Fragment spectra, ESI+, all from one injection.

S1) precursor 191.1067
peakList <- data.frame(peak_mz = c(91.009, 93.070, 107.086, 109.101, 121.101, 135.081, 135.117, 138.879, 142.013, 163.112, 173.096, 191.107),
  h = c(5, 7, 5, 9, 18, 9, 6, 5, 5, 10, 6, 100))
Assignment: Ion formula C12H15O2+; adduct and structure open. Estimated probability 1.00. RT 6.5 min.
Assigned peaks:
- 93.070 C7H9+
- 107.086 C8H11+
- 109.101 C8H13+
- 121.101 C9H13+
- 135.081 C9H11O+
- 135.117 C10H15+
- 163.112 C11H15O+
- 173.096 C12H13O+
- 191.107 C12H15O2+ (precursor)

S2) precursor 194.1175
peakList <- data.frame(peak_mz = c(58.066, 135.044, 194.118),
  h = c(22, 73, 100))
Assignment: Ion C11H16NO2+, likely [M+H]+ of C11H15NO2; structure open. Estimated probability 0.91. RT 1.6 min.
Structure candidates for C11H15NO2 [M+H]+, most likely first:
- 1,3-Benzodioxolylbutanamine, CCC(N)Cc1ccc2c(c1)OCO2: 22%
- 3-[[ethyl(methyl)amino]methyl]benzoic acid, CCN(C)Cc1cccc(C(=O)O)c1: 4%
- CNC(C)Cc1cccc(C(=O)O)c1 (in silico): 3%
- none of these: 71%
Assigned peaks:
- 58.066 C3H8N+
- 135.044 C8H7O2+
- 194.118 C11H16NO2+ (precursor)

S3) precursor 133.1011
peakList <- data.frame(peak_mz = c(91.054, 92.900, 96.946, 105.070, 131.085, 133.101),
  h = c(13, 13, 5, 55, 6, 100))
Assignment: Ion formula C10H13+; adduct and structure open. Estimated probability 1.00. RT 6.3 min.
Assigned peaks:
- 91.054 C7H7+
- 105.070 C8H9+
- 133.101 C10H13+ (precursor)

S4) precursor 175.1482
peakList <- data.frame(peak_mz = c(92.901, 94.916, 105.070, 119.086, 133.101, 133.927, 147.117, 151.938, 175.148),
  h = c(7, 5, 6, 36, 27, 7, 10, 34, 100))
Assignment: Ion formula C13H19+; adduct and structure open. Estimated probability 1.00. RT 6.9 min.
Assigned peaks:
- 105.070 C8H9+
- 119.086 C9H11+
- 133.101 C10H13+
- 147.117 C11H15+
- 175.148 C13H19+ (precursor)

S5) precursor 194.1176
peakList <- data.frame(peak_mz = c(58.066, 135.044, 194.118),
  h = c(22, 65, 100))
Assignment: Ion formula C11H16NO2+; adduct and structure open. Estimated probability 1.00. RT 4.7 min.
Structure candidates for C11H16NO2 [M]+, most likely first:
- (4-carboxyphenyl)methyl-trimethylazanium, C[N+](C)(C)Cc1ccc(C(=O)O)cc1: 30%
- none of these: 70%
Assigned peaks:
- 58.066 C3H8N+
- 135.044 C8H7O2+
- 194.118 C11H16NO2+ (precursor)

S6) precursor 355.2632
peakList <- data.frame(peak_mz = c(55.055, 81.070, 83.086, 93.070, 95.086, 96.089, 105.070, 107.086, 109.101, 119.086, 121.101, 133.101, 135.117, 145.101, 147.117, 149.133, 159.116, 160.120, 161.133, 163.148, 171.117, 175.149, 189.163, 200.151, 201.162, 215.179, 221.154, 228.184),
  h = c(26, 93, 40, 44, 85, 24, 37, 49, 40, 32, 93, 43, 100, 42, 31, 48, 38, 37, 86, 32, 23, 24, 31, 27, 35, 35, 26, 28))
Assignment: Ion formula C24H35O2+; adduct and structure open. Class: Steroids and steroid derivatives. Estimated probability 0.99. RT 5.0 min.
Assigned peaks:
- 55.055 C4H7+
- 81.070 C6H9+
- 83.086 C6H11+
- 93.070 C7H9+
- 95.086 C7H11+
- 105.070 C8H9+
- 107.086 C8H11+
- 109.101 C8H13+
- 119.086 C9H11+
- 121.101 C9H13+
- 133.101 C10H13+
- 135.117 C10H15+
- 145.101 C11H13+
- 147.117 C11H15+
- 149.133 C11H17+
- 159.116 C12H15+
- 161.133 C12H17+
- 163.148 C12H19+
- 171.117 C13H15+
- 175.149 C13H19+
- 189.163 C14H21+
- 215.179 C16H23+
- 221.154 C14H21O2+

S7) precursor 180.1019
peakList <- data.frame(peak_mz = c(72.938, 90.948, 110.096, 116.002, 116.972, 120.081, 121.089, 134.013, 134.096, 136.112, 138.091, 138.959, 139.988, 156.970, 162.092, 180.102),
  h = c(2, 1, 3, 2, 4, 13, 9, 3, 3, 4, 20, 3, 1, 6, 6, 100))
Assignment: Ion formula C10H14NO2+; adduct and structure open. Estimated probability 0.99. RT 5.1 min.
Assigned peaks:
- 110.096 C7H12N+
- 120.081 C8H10N+
- 121.089 C8H11N+•
- 134.096 C9H12N+
- 136.112 C9H14N+
- 138.091 C8H12NO+
- 162.092 C10H12NO+
- 180.102 C10H14NO2+ (precursor)

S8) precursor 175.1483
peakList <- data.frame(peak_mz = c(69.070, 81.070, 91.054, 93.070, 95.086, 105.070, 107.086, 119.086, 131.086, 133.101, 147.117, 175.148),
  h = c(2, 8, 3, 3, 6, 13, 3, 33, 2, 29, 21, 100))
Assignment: Ion formula C13H19+; adduct and structure open. Estimated probability 1.00. RT 6.1 min.
Assigned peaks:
- 69.070 C5H9+
- 81.070 C6H9+
- 91.054 C7H7+
- 93.070 C7H9+
- 95.086 C7H11+
- 105.070 C8H9+
- 107.086 C8H11+
- 119.086 C9H11+
- 131.086 C10H11+
- 133.101 C10H13+
- 147.117 C11H15+
- 175.148 C13H19+ (precursor)

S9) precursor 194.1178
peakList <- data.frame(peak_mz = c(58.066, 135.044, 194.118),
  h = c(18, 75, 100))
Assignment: Ion formula C11H16NO2+; adduct and structure open. Estimated probability 1.00. RT 3.1 min.
Structure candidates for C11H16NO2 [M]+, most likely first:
- (4-carboxyphenyl)methyl-trimethylazanium, C[N+](C)(C)Cc1ccc(C(=O)O)cc1: 30%
- none of these: 70%
Assigned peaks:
- 58.066 C3H8N+
- 135.044 C8H7O2+
- 194.118 C11H16NO2+ (precursor)

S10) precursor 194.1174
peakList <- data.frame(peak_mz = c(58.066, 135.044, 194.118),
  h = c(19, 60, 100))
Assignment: Ion C11H16NO2+, likely [M+H]+ of C11H15NO2; structure open. Estimated probability 0.94. RT 3.7 min.
Structure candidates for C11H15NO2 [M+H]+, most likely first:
- 1,3-Benzodioxolylbutanamine, CCC(N)Cc1ccc2c(c1)OCO2: 12%
- 3-[[ethyl(methyl)amino]methyl]benzoic acid, CCN(C)Cc1cccc(C(=O)O)c1: 6%
- CNC(C)Cc1cccc(C(=O)O)c1 (in silico): 4%
- none of these: 78%
Assigned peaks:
- 58.066 C3H8N+
- 135.044 C8H7O2+
- 194.118 C11H16NO2+ (precursor)

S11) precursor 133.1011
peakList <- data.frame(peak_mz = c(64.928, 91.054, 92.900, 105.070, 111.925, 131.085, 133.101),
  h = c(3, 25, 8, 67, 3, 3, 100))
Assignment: Ion formula C10H13+; adduct and structure open. Estimated probability 1.00. RT 5.4 min.
Assigned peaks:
- 91.054 C7H7+
- 105.070 C8H9+
- 133.101 C10H13+ (precursor)

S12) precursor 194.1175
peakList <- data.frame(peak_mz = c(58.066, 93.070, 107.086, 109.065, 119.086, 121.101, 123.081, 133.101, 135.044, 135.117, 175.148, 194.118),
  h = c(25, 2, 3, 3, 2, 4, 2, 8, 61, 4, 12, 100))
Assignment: Ion formula C11H16NO2+; adduct and structure open. Estimated probability 1.00. RT 4.2 min.
Structure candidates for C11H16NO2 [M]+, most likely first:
- (4-carboxyphenyl)methyl-trimethylazanium, C[N+](C)(C)Cc1ccc(C(=O)O)cc1: 30%
- none of these: 70%
Assigned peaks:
- 58.066 C3H8N+
- 93.070 C7H9+
- 107.086 C8H11+
- 109.065 C7H9O+
- 119.086 C9H11+
- 121.101 C9H13+
- 123.081 C8H11O+
- 133.101 C10H13+
- 135.044 C8H7O2+
- 135.117 C10H15+
- 194.118 C11H16NO2+ (precursor)

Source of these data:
Source: Mus musculus
Acquired on: Q Exactive
Preparation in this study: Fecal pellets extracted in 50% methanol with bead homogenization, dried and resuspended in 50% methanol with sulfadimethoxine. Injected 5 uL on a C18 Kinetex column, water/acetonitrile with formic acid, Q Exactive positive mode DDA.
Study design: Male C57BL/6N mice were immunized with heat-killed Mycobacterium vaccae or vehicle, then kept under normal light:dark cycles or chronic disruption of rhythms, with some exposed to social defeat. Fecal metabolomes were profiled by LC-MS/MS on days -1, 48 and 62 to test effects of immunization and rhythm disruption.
Latitude and longitude as deposited: 40.10 N, 107.25 W
Setting: chronic disruption of rhythms
Method: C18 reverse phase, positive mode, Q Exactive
Strain: C57BL/6N
Material: feces
Treatment: vehicle (borate-buffered saline)
Time: day 62
Social defeat: SHC
Title: ONR Primary - Stool
